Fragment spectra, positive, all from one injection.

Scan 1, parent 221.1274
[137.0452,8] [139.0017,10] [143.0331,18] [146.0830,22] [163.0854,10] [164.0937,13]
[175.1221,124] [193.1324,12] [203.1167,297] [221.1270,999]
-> Likely formula C12H16N2O2 ([M+H]+, ion C12H17N2O2+). Retention time: 2.3 min.
Annotated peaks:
m/z 175.1221 C11H15N2+
m/z 193.1324 C11H17N2O+
m/z 203.1167 C12H15N2O+
m/z 221.1270 precursor

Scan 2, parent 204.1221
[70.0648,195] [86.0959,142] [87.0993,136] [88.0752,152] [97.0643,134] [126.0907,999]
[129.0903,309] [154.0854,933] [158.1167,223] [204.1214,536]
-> Ion formula C9H18NO4+; adduct and structure open. Retention time: 2.3 min.
Annotated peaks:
m/z 70.0648 C4H8N+
m/z 86.0959 C5H12N+
m/z 88.0752 C4H10NO+
m/z 97.0643 C6H9O+
m/z 126.0907 C7H12NO+
m/z 129.0903 C7H13O2+
m/z 154.0854 C8H12NO2+
m/z 158.1167 C8H16NO2+
m/z 204.1214 precursor

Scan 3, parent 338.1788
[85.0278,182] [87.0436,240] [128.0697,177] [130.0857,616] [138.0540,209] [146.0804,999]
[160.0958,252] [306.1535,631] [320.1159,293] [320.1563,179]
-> Likely formula C14H27NO8 ([M+H]+, ion C14H28NO8+). Likely class: Organooxygen compounds. Retention time: 2.3 min.
Annotated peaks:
m/z 85.0278 C4H5O2+
m/z 87.0436 C4H7O2+
m/z 128.0697 C6H10NO2+
m/z 130.0857 C6H12NO2+
m/z 138.0540 C7H8NO2+
m/z 146.0804 C6H12NO3+
m/z 160.0958 C7H14NO3+
m/z 306.1535 C13H24NO7+

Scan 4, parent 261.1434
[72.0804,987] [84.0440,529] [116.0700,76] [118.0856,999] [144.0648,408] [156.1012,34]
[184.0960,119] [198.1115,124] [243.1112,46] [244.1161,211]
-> Likely formula C11H20N2O5 ([M+H]+, ion C11H21N2O5+). Retention time: 2.4 min.
Ranked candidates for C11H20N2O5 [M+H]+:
COC(=O)C(N)CCC(=O)NC(C(=O)O)C(C)C (in silico): 0.12
other: 0.88
Annotated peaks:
m/z 72.0804 C4H10N+
m/z 84.0440 C4H6NO+
m/z 116.0700 C5H10NO2+
m/z 118.0856 C5H12NO2+
m/z 144.0648 C6H10NO3+
m/z 184.0960 C9H14NO3+
m/z 198.1115 C10H16NO3+
m/z 244.1161 C11H18NO5+

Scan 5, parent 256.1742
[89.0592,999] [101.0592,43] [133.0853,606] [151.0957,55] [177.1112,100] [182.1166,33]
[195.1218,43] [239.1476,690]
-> [M+NH4]+ of C10H22O6: pentaethylene glycol, OCCOCCOCCOCCOCCO. Likely class: Organooxygen compounds. Retention time: 2.4 min.
Ranked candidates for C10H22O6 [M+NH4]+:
pentaethylene glycol, OCCOCCOCCOCCOCCO: 0.91
other: 0.09
Annotated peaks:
m/z 89.0592 C4H9O2+ (*CCOCCO)
m/z 101.0592 C5H9O2+
m/z 133.0853 C6H13O3+ (*CCOCCOCCO)
m/z 151.0957 C6H15O4+ (*OCCOCCOCCO)
m/z 177.1112 C8H17O4+ (*CCOCCOCCOCCO)
m/z 195.1218 C8H19O5+ (*OCCOCCOCCOCCO)
m/z 239.1476 C10H23O6+

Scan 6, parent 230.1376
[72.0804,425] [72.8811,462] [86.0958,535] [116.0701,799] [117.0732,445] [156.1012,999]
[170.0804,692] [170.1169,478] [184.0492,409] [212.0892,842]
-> Likely formula C11H19NO4 ([M+H]+, ion C11H20NO4+). Retention time: 2.4 min.
Annotated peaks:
m/z 72.0804 C4H10N+
m/z 86.0958 C5H12N+
m/z 116.0701 C5H10NO2+
m/z 156.1012 C8H14NO2+
m/z 170.0804 C8H12NO3+
m/z 170.1169 C9H16NO2+

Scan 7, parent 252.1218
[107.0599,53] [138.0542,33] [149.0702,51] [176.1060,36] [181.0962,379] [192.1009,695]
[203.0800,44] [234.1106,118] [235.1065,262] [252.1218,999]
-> Ion formula C13H18NO4+; adduct and structure open. Retention time: 2.4 min.
Annotated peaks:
m/z 138.0542 C7H8NO2+
m/z 176.1060 C11H14NO+
m/z 192.1009 C11H14NO2+
m/z 234.1106 C13H16NO3+
m/z 252.1218 precursor

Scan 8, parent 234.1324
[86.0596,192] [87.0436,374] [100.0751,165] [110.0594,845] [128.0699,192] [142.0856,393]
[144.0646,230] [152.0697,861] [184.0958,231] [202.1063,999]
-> Likely formula C10H19NO5 ([M+H]+, ion C10H20NO5+). Retention time: 2.4 min.
Annotated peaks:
m/z 86.0596 C4H8NO+
m/z 87.0436 C4H7O2+
m/z 100.0751 C5H10NO+
m/z 110.0594 C6H8NO+
m/z 128.0699 C6H10NO2+
m/z 142.0856 C7H12NO2+
m/z 144.0646 C6H10NO3+
m/z 152.0697 C8H10NO2+
m/z 184.0958 C9H14NO3+
m/z 202.1063 C9H16NO4+

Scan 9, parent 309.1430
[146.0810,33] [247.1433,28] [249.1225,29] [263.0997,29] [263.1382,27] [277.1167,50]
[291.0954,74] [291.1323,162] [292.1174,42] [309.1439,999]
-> Ion formula C15H21N2O5+; adduct and structure open. Retention time: 2.4 min.
Annotated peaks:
m/z 146.0810 C6H12NO3+
m/z 247.1433 C14H19N2O2+
m/z 249.1225 C13H17N2O3+
m/z 263.1382 C14H19N2O3+
m/z 277.1167 C14H17N2O4+
m/z 291.1323 C15H19N2O4+
m/z 309.1439 precursor

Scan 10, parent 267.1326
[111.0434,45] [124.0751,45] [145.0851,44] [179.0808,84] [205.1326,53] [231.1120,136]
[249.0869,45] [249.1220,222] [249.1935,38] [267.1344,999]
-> Unknown. Retention time: 2.4 min.

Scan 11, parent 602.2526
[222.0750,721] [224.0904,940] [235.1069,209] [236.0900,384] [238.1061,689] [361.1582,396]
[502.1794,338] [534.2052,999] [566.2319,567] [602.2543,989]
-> Unassigned. Retention time: 2.4 min.

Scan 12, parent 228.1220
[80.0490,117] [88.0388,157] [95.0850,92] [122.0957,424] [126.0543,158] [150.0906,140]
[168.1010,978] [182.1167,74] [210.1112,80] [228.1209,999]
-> Ion formula C11H18NO4+; adduct and structure open. Retention time: 2.5 min.
Annotated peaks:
m/z 80.0490 C5H6N+
m/z 88.0388 C3H6NO2+
m/z 95.0850 C7H11+
m/z 122.0957 C8H12N+
m/z 126.0543 C6H8NO2+
m/z 150.0906 C9H12NO+
m/z 168.1010 C9H14NO2+
m/z 182.1167 C10H16NO2+
m/z 210.1112 C11H16NO3+
m/z 228.1209 precursor

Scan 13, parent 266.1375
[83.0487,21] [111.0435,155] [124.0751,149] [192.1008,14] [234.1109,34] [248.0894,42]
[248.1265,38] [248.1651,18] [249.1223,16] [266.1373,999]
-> Ion formula C14H20NO4+; adduct and structure open. Retention time: 2.5 min.
Annotated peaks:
m/z 83.0487 C5H7O+
m/z 111.0435 C6H7O2+
m/z 124.0751 C7H10NO+
m/z 192.1008 C11H14NO2+
m/z 234.1109 C13H16NO3+
m/z 248.1265 C14H18NO3+
m/z 266.1373 precursor

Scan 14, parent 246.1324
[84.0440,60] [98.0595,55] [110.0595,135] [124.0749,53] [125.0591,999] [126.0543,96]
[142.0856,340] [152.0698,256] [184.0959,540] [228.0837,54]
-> Ion formula C11H20NO5+; adduct and structure open. Retention time: 2.5 min.
Annotated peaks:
m/z 84.0440 C4H6NO+
m/z 98.0595 C5H8NO+
m/z 110.0595 C6H8NO+
m/z 124.0749 C7H10NO+
m/z 125.0591 C7H9O2+
m/z 126.0543 C6H8NO2+
m/z 142.0856 C7H12NO2+
m/z 152.0698 C8H10NO2+
m/z 184.0959 C9H14NO3+

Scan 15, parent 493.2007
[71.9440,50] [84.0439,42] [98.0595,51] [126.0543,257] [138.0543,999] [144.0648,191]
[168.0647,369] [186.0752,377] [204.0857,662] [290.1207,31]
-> Likely formula C20H32N2O12 ([M+H]+, ion C20H33N2O12+). Retention time: 2.5 min.
Annotated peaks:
m/z 84.0439 C4H6NO+
m/z 98.0595 C5H8NO+
m/z 126.0543 C6H8NO2+
m/z 138.0543 C7H8NO2+
m/z 144.0648 C6H10NO3+
m/z 168.0647 C8H10NO3+
m/z 186.0752 C8H12NO4+
m/z 204.0857 C8H14NO5+

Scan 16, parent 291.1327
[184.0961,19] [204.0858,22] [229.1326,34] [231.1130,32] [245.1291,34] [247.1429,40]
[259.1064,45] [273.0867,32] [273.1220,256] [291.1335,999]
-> Ion formula C15H19N2O4+; adduct and structure open. Retention time: 2.5 min.
Annotated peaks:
m/z 184.0961 C9H14NO3+
m/z 229.1326 C14H17N2O+
m/z 247.1429 C14H19N2O2+
m/z 259.1064 C14H15N2O3+
m/z 273.1220 C15H17N2O3+
m/z 291.1335 precursor

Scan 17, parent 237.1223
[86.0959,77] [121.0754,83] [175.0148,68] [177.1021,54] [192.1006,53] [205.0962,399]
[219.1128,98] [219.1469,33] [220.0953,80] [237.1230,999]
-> Likely formula C12H16N2O3 ([M+H]+, ion C12H17N2O3+). Retention time: 2.5 min.
Annotated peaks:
m/z 86.0959 C5H12N+
m/z 121.0754 C7H9N2+
m/z 177.1021 C10H13N2O+
m/z 192.1006 C11H14NO2+
m/z 205.0962 C11H13N2O2+
m/z 220.0953 C12H14NO3+
m/z 237.1230 precursor

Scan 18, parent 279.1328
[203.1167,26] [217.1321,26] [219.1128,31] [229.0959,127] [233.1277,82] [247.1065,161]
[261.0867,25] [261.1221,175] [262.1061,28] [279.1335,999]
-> Ion formula C14H19N2O4+; adduct and structure open. Retention time: 2.5 min.
Annotated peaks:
m/z 203.1167 C12H15N2O+
m/z 217.1321 C13H17N2O+
m/z 229.0959 C13H13N2O2+
m/z 233.1277 C13H17N2O2+
m/z 247.1065 C13H15N2O3+
m/z 261.1221 C14H17N2O3+
m/z 262.1061 C14H16NO4+
m/z 279.1335 precursor

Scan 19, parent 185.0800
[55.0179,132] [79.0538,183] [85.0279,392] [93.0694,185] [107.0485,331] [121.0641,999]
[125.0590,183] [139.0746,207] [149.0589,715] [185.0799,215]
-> Ion formula C9H13O4+; adduct and structure open. Retention time: 2.5 min.
Annotated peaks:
m/z 55.0179 C3H3O+
m/z 79.0538 C6H7+
m/z 85.0279 C4H5O2+
m/z 93.0694 C7H9+
m/z 107.0485 C7H7O+
m/z 121.0641 C8H9O+
m/z 125.0590 C7H9O2+
m/z 139.0746 C8H11O2+
m/z 149.0589 C9H9O2+
m/z 185.0799 precursor

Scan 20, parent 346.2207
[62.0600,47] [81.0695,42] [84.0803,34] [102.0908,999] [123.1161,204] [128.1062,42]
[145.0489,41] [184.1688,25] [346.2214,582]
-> Ion formula C17H32NO6+; adduct and structure open. Retention time: 2.6 min.
Annotated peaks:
m/z 62.0600 C2H8NO+
m/z 81.0695 C6H9+
m/z 102.0908 C5H12NO+
m/z 123.1161 C9H15+
m/z 128.1062 C7H14NO+
m/z 145.0489 C6H9O4+
m/z 346.2214 precursor

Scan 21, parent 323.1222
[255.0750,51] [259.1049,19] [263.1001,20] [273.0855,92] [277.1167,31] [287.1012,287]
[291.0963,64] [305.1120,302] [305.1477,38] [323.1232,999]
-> Likely formula C15H18N2O6 ([M+H]+, ion C15H19N2O6+). Retention time: 2.6 min.
Annotated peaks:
m/z 255.0750 C14H11N2O3+
m/z 273.0855 C14H13N2O4+
m/z 277.1167 C14H17N2O4+
m/z 287.1012 C15H15N2O4+
m/z 291.0963 C14H15N2O5+
m/z 305.1120 C15H17N2O5+
m/z 323.1232 precursor

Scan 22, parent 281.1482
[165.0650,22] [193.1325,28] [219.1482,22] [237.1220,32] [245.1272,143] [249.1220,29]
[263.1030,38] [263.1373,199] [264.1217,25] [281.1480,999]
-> Ion formula C14H21N2O4+; adduct and structure open. Retention time: 2.6 min.
Ranked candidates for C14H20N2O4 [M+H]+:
NCCCC(NC(Cc1ccccc1)C(=O)O)C(=O)O: 0.15
2,5-bis(propylamino)terephthalic acid, CCCNc1cc(C(=O)O)c(NCCC)cc1C(=O)O: 0.09
other: 0.76
Annotated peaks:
m/z 165.0650 C8H9N2O2+
m/z 193.1325 C11H17N2O+
m/z 219.1482 C13H19N2O+
m/z 237.1220 C12H17N2O3+
m/z 245.1272 C14H17N2O2+
m/z 249.1220 C13H17N2O3+
m/z 263.1373 C14H19N2O3+
m/z 264.1217 C14H18NO4+
m/z 281.1480 precursor

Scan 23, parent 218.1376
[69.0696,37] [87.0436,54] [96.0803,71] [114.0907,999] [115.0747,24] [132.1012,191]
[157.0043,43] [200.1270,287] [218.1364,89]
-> Ion formula C10H20NO4+; adduct and structure open. Retention time: 2.6 min.
Annotated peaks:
m/z 87.0436 C4H7O2+
m/z 96.0803 C6H10N+
m/z 114.0907 C6H12NO+
m/z 132.1012 C6H14NO2+
m/z 200.1270 C10H18NO3+
m/z 218.1364 precursor

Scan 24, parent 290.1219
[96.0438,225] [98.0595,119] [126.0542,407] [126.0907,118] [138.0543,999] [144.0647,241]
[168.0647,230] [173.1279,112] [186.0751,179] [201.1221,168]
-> Ion formula C12H20NO7+; adduct and structure open. Retention time: 2.6 min.
Ranked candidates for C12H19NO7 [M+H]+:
C=C(C)C(=O)OC1OC(CO)C(O)C(O)C1NC(C)=O: 0.13
CC(=O)N(C(=O)C1CC1)C1C(O)OC(CO)C(O)C1O (in silico): 0.04
C=C(C)C(=O)OCC1OC(O)C(NC(C)=O)C(O)C1O: 0.03
other: 0.80
Annotated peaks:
m/z 96.0438 C5H6NO+
m/z 98.0595 C5H8NO+
m/z 126.0542 C6H8NO2+
m/z 126.0907 C7H12NO+
m/z 138.0543 C7H8NO2+
m/z 144.0647 C6H10NO3+
m/z 168.0647 C8H10NO3+
m/z 186.0751 C8H12NO4+

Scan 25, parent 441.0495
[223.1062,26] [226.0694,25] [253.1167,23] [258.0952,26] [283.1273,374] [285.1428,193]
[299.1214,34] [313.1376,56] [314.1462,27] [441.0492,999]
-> Unassigned. Retention time: 2.6 min.

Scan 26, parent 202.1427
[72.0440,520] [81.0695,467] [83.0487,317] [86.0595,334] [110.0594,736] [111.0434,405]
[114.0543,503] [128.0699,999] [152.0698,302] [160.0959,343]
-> Likely formula C10H19NO3 ([M+H]+, ion C10H20NO3+). Retention time: 2.6 min.
Annotated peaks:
m/z 72.0440 C3H6NO+
m/z 81.0695 C6H9+
m/z 83.0487 C5H7O+
m/z 86.0595 C4H8NO+
m/z 110.0594 C6H8NO+
m/z 111.0434 C6H7O2+
m/z 114.0543 C5H8NO2+
m/z 128.0699 C6H10NO2+
m/z 160.0959 C7H14NO3+

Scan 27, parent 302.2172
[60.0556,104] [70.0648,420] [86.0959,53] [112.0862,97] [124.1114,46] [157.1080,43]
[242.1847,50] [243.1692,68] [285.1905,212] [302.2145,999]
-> No confident match or formula. Retention time: 2.6 min.

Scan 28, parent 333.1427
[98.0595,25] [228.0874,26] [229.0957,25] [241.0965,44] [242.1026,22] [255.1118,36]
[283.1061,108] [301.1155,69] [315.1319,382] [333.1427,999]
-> Likely formula C17H20N2O5 ([M+H]+, ion C17H21N2O5+). Retention time: 2.7 min.
Annotated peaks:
m/z 98.0595 C5H8NO+
m/z 229.0957 C13H13N2O2+
m/z 241.0965 C14H13N2O2+
m/z 255.1118 C15H15N2O2+
m/z 283.1061 C16H15N2O3+
m/z 315.1319 C17H19N2O4+
m/z 333.1427 precursor

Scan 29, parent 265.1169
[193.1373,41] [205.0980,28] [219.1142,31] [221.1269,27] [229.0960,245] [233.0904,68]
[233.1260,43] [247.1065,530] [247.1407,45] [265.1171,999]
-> Likely formula C13H16N2O4 ([M+H]+, ion C13H17N2O4+). Retention time: 2.7 min.
Annotated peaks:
m/z 221.1269 C12H17N2O2+
m/z 229.0960 C13H13N2O2+
m/z 233.0904 C12H13N2O3+
m/z 247.1065 C13H15N2O3+
m/z 265.1171 precursor

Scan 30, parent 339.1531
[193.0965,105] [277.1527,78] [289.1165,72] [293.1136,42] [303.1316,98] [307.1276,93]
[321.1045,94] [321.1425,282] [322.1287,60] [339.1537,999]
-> Ion formula C16H23N2O6+; adduct and structure open. Retention time: 2.7 min.
Annotated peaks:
m/z 193.0965 C10H13N2O2+
m/z 277.1527 C15H21N2O3+
m/z 289.1165 C15H17N2O4+
m/z 303.1316 C16H19N2O4+
m/z 307.1276 C15H19N2O5+
m/z 321.1425 C16H21N2O5+
m/z 339.1537 precursor

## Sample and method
Source given for the study: environmental samples
Preparation in this study: PPL solid-phase extraction of DOM; reversed-phase LC-MS/MS, mostly positive mode, on Orbitrap instruments (Q Exactive, Q Exactive HF, LTQ Orbitrap Elite, ID-X).
Material: algae extract 15% in marine DOM
Method: laboratory 30
Extract: PPL solid-phase extraction
Project: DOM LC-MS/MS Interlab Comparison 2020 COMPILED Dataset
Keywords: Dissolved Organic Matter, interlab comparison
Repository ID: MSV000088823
